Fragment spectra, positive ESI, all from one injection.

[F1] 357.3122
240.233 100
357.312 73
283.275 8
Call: The ion is C20H41N2O3+. Likely class: Carboxylic acids and derivatives. Retention 392 s.
Annotated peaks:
- 240.233: C15H30NO+ (C5H11NO2 lost)
- 283.275: C17H35N2O+ (C3H6O2 lost)
- 357.312: C20H41N2O3+ precursor

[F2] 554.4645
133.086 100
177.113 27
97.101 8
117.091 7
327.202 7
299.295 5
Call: Likely formula C29H60O8 ([M+NH4]+, ion C29H64NO8+). Likely class: Organooxygen compounds. Retention 588 s.
Annotated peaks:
- 97.101: C7H13+
- 117.091: C6H13O2+
- 299.295: C19H39O2+
- 327.202: C14H31O8+
Ranked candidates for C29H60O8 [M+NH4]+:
- CCCCCCCCCCCCCCCOCCOCCOCCOCCOCCOCCOCCO, p=0.53
- none of these, p=0.47

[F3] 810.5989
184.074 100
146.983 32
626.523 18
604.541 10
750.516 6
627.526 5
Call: Likely formula C46H84NO8P ([M+H]+, ion C46H85NO8P+). Likely class: Glycerophospholipids. Retention 1247 s.
Annotated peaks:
- 184.074: C5H15NO4P+

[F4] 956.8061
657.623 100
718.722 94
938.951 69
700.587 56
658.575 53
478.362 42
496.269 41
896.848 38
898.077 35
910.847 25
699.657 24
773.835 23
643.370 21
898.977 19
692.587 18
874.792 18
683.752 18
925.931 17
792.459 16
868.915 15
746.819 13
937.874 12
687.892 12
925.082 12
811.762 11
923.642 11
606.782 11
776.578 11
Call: Unknown. Retention 1632 s.

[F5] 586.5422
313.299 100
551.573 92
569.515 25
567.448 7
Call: The ion is C35H72NO5+. Retention 1403 s.
Annotated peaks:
- 569.515: C35H69O5+ (NH3 lost)

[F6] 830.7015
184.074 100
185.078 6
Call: ether phosphatidylcholine; PC O-40:1; C48H96NO7P; [M+H]+. Retention 1501 s.
Annotated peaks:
- 184.074: C5H15NO4P+

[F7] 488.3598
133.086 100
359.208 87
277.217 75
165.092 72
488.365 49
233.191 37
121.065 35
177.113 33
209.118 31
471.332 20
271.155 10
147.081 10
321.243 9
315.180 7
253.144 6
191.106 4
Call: The ion is C26H50NO7+. Likely class: Benzene and substituted derivatives. Retention 373 s.
Annotated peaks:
- 121.065: C8H9O+
- 147.081: C10H11O+
- 165.092: C10H13O2+
- 191.106: C12H15O2+
- 209.118: C12H17O3+
- 233.191: C16H25O+
- 253.144: C14H21O4+
- 271.155: C14H23O5+
- 315.180: C16H27O6+ (C10H23NO lost)
- 359.208: C18H31O7+ (C8H19N lost)
- 471.332: C26H47O7+ (NH3 lost)
- 488.365: C26H50NO7+ precursor

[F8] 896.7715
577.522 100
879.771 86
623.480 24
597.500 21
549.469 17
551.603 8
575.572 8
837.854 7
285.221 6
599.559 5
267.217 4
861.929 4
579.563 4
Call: The ion is C57H102NO6+. Likely class: Glycerolipids. Retention 1646 s.
Annotated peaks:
- 285.221: C20H29O+
- 549.469: C38H61O2+
- 577.522: C37H69O4+
- 879.771: C57H101NO5+•

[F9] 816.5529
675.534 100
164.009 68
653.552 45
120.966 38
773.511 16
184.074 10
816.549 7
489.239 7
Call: The ion is C45H80NNaO8P+. Retention 1281 s.
Annotated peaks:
- 164.009: C2H8NNaO4P+
- 489.239: C25H39NaO6P+
- 773.511: C43H75NaO8P+ (C2H5N lost)
- 816.549: C45H80NNaO8P+ precursor

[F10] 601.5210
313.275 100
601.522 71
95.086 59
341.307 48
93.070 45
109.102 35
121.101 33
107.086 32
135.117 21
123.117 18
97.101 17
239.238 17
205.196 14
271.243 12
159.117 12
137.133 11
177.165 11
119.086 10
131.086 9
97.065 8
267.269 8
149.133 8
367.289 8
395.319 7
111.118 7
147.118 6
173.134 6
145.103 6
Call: Ion formula probably C39H69O4+. Retention 1006 s.
Annotated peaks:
- 93.070: C7H9+
- 95.086: C7H11+
- 97.065: C6H9O+
- 97.101: C7H13+
- 107.086: C8H11+
- 109.102: C8H13+
- 111.118: C8H15+
- 119.086: C9H11+
- 121.101: C9H13+
- 123.117: C9H15+
- 131.086: C10H11+
- 135.117: C10H15+
- 137.133: C10H17+
- 145.103: C11H13+
- 147.118: C11H15+
- 149.133: C11H17+
- 159.117: C12H15+
- 205.196: C15H25+
- 239.238: C16H31O+
- 267.269: C18H35O+
- 271.243: C20H31+
- 313.275: C19H37O3+
- 341.307: C21H41O3+
- 601.522: C39H69O4+ precursor

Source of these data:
Organism or sample type: Homo sapiens
Instrument: LTQ Orbitrap Velos
Sample: time: 48 h; treatment: viral protein S plasmid; strain: HEK293T; material: cells
Project: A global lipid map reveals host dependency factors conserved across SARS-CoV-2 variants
